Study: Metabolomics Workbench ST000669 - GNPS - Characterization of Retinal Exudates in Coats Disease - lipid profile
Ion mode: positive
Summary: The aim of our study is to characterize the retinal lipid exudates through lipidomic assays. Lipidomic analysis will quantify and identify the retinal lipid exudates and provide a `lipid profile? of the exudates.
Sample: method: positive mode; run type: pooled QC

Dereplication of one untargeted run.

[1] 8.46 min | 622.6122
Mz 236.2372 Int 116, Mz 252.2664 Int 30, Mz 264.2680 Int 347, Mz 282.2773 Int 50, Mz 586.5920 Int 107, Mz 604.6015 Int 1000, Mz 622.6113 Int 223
[M+H]+ of Cer 40:1;O2, C40H79NO3 (rule-based lipid annotation). Only the total of carbons and double bonds is known.
Peaks: 236.2372 C16H30N+ | 264.2680 C18H34N+ | 282.2773 C18H36NO+ | 586.5920 C40H76NO+ loss of 2 H2O | 604.6015 C40H78NO2+ loss of H2O | 622.6113 precursor

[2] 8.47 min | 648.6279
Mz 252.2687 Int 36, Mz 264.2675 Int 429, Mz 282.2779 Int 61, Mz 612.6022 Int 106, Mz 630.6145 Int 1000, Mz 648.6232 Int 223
Level 3: Cer 18:1;O2/24:1 | C42H81NO3 | [M+H]+.
Peaks: 264.2675 C18H34N+ | 282.2779 C18H36NO+ | 630.6145 C42H80NO2+ loss of H2O | 648.6232 precursor

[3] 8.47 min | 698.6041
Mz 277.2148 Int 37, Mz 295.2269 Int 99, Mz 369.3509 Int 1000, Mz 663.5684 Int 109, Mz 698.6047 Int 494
C45H80NO4+; most likely C45H76O4 as [M+NH4]+. No structure assigned. Class: Steroids and steroid derivatives. Estimated probability 0.99.
Peaks: 295.2269 C18H31O3+ | 369.3509 C27H45+ | 663.5684 C45H75O3+ loss of H2O + NH3 | 698.6047 precursor

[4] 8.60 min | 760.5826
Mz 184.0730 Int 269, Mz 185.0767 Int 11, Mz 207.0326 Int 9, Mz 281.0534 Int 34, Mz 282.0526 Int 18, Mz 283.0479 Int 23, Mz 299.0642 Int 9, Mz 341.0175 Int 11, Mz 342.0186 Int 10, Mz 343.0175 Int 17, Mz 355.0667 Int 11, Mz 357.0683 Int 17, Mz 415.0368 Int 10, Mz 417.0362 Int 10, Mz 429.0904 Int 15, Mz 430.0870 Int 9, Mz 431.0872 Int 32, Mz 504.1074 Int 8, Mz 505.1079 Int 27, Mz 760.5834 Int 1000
[M+H]+ of PC 34:1, C42H82NO8P (rule-based lipid annotation). Only the total of carbons and double bonds is known.
Peaks: 184.0730 C5H15NO4P+ | 760.5834 precursor

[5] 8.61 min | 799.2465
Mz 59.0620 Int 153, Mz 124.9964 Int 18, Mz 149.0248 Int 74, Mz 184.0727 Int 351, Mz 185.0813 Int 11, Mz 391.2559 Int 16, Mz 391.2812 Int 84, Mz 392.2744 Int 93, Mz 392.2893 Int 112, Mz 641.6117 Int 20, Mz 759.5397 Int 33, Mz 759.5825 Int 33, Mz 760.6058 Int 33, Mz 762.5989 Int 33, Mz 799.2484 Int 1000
No confident match or formula.

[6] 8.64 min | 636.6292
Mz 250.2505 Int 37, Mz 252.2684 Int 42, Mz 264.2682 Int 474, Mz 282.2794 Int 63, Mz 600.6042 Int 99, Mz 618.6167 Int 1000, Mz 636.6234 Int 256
[M+H]+ of Cer 18:1;O2/23:0, C41H81NO3 (rule-based lipid annotation).
Peaks: 252.2684 C17H34N+ | 264.2682 C18H34N+ | 282.2794 C18H36NO+ | 600.6042 C41H78NO+ loss of 2 H2O | 618.6167 C41H80NO2+ loss of H2O | 636.6234 precursor

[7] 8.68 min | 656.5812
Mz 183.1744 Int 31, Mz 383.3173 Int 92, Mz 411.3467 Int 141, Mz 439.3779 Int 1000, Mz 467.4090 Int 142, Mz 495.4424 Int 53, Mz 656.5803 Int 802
[M+NH4]+ of TG 36:0, C39H74O6 (rule-based lipid annotation).
Peaks: 383.3173 C23H43O4+ | 411.3467 C25H47O4+ | 439.3779 C27H51O4+ | 467.4090 C29H55O4+ loss of C10H23NO2 | 495.4424 C31H59O4+ loss of C8H19NO2 | 656.5803 precursor

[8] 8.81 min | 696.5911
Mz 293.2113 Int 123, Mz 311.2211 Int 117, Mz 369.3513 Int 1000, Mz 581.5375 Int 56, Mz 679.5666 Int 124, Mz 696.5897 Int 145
C45H78NO4+; most likely C45H74O4 as [M+NH4]+. No structure assigned. Estimated probability 0.99.
Peaks: 293.2113 C18H29O3+ | 311.2211 C18H31O4+ | 369.3513 C27H45+ | 679.5666 C45H75O4+ loss of NH3 | 696.5897 precursor

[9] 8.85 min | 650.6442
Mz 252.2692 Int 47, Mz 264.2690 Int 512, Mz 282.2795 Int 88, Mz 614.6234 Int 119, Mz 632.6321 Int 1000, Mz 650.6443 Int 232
Level 3: Cer 18:1;O2/24:0 | C42H83NO3 | [M+H]+. Double-bond positions are not determined.
Peaks: 252.2692 C17H34N+ | 264.2690 C18H34N+ | 282.2795 C18H36NO+ | 614.6234 C42H80NO+ loss of 2 H2O | 632.6321 C42H82NO2+ loss of H2O | 650.6443 precursor

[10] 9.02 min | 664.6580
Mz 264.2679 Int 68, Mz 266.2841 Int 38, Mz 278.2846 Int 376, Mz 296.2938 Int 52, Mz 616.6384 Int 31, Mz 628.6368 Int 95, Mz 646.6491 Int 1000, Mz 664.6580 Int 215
C43H86NO3+; most likely C43H85NO3 as [M+H]+. No structure assigned. Class: Sphingolipids. Estimated probability 0.99.
Peaks: 264.2679 C18H34N+ | 278.2846 C19H36N+ | 296.2938 C19H38NO+ | 628.6368 C43H82NO+ loss of 2 H2O | 646.6491 C43H84NO2+ loss of H2O | 664.6580 precursor

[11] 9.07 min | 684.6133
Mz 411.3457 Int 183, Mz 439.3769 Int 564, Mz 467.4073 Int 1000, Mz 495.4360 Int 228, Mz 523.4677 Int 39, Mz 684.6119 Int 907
Lipid: TG 38:0 (C41H78O6, [M+NH4]+). Sum composition; the individual chains are not resolved.
Peaks: 411.3457 C25H47O4+ | 439.3769 C27H51O4+ | 467.4073 C29H55O4+ | 684.6119 precursor

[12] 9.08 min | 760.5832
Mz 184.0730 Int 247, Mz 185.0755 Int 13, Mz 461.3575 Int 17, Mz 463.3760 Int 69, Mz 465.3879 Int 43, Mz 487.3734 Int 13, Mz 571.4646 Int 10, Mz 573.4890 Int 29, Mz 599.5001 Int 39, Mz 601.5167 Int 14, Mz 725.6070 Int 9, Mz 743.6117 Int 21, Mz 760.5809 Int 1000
phosphatidylcholine; PC 34:1; C42H82NO8P; [M+H]+.
Peaks: 184.0730 C5H15NO4P+ | 463.3760 C29H51O4+ | 599.5001 C39H67O4+ loss of C3H16NO4P | 601.5167 C39H69O4+ loss of C3H14NO4P | 760.5809 precursor

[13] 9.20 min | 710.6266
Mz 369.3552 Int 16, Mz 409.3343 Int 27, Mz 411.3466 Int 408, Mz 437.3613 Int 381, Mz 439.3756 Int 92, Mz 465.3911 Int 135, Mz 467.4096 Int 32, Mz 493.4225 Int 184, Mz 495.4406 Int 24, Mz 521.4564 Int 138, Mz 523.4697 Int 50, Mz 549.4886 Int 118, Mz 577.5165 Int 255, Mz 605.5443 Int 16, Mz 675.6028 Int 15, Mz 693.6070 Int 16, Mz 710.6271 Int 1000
[M+NH4]+ of TG 40:1, C43H80O6 (rule-based lipid annotation).
Peaks: 411.3466 C25H47O4+ | 437.3613 C27H49O4+ | 439.3756 C27H51O4+ | 465.3911 C29H53O4+ | 467.4096 C29H55O4+ | 493.4225 C31H57O4+ | 495.4406 C31H59O4+ | 521.4564 C33H61O4+ loss of C10H23NO2 | 523.4697 C33H63O4+ loss of C10H21NO2 | 549.4886 C35H65O4+ loss of C8H19NO2 | 577.5165 C37H69O4+ loss of C6H15NO2 | 710.6271 precursor

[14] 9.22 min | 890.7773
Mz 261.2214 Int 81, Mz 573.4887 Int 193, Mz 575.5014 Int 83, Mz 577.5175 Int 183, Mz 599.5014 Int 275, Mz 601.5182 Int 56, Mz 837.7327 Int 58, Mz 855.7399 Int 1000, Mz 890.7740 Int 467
C55H104NO7+; most likely C55H100O7 as [M+NH4]+. No structure assigned. Class: Glycerolipids. Estimated probability 0.99.
Peaks: 261.2214 C18H29O+ | 573.4887 C37H65O4+ | 575.5014 C37H67O4+ | 577.5175 C37H69O4+ | 601.5182 C39H69O4+ | 837.7327 C55H97O5+ loss of 2 H2O + NH3 | 855.7399 C55H99O6+ loss of H2O + NH3 | 890.7740 precursor

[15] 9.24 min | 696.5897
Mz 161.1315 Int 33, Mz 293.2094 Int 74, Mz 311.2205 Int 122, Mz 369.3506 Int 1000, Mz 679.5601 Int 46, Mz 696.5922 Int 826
C45H78NO4+; most likely C45H74O4 as [M+NH4]+. No structure assigned. Class: Steroids and steroid derivatives. Estimated probability 0.99.
Peaks: 293.2094 C18H29O3+ | 311.2205 C18H31O4+ | 369.3506 C27H45+ | 696.5922 precursor

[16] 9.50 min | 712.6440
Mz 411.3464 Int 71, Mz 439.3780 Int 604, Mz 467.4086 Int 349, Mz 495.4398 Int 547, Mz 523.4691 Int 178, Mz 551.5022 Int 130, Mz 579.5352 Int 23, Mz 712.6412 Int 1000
Level 3: TG 40:0 | C43H82O6 | [M+NH4]+.
Peaks: 411.3464 C25H47O4+ | 439.3780 C27H51O4+ | 467.4086 C29H55O4+ | 495.4398 C31H59O4+ | 523.4691 C33H63O4+ loss of C10H23NO2 | 551.5022 C35H67O4+ loss of C8H19NO2 | 712.6412 precursor

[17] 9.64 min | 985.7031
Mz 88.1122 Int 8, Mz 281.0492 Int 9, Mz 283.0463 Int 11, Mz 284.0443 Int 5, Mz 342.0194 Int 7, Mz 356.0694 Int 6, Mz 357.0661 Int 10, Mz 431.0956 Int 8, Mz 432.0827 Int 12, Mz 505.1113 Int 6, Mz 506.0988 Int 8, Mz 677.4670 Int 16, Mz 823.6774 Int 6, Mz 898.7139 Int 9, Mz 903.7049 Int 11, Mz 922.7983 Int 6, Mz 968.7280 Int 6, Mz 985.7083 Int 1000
No confident match or formula.

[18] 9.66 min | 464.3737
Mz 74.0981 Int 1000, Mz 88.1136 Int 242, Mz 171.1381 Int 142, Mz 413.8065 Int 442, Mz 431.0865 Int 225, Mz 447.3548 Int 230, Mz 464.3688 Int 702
No confident match or formula.

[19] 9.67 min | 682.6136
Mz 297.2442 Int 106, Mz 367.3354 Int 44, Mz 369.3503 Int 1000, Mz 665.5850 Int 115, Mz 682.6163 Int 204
[M+NH4]+ of CE 18:2;O, C45H76O3. Estimated probability 0.98.
Peaks: 297.2442 C18H33O3+ | 367.3354 C27H43+ | 369.3503 C27H45+ | 665.5850 C45H77O3+ loss of NH3 | 682.6163 precursor

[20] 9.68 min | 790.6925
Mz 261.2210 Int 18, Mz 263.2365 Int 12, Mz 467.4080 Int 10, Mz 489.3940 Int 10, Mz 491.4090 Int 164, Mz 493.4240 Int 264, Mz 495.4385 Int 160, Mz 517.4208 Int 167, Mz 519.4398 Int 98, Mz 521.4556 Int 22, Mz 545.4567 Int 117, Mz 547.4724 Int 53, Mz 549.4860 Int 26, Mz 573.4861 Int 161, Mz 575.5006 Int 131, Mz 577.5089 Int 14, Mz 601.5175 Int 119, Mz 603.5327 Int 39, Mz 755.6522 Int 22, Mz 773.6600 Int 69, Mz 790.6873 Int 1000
[M+NH4]+ of TG 46:3, C49H88O6 (rule-based lipid annotation).
Peaks: 261.2210 C18H29O+ | 263.2365 C18H31O+ | 491.4090 C31H55O4+ | 493.4240 C31H57O4+ | 495.4385 C31H59O4+ | 519.4398 C33H59O4+ | 521.4556 C33H61O4+ | 545.4567 C35H61O4+ | 547.4724 C35H63O4+ | 549.4860 C35H65O4+ | 573.4861 C37H65O4+ | 575.5006 C37H67O4+ | 601.5175 C39H69O4+ loss of C10H23NO2 | 603.5327 C39H71O4+ loss of C10H21NO2 | 755.6522 C49H87O5+ loss of H2O + NH3 | 773.6600 C49H89O6+ loss of NH3 | 790.6873 precursor
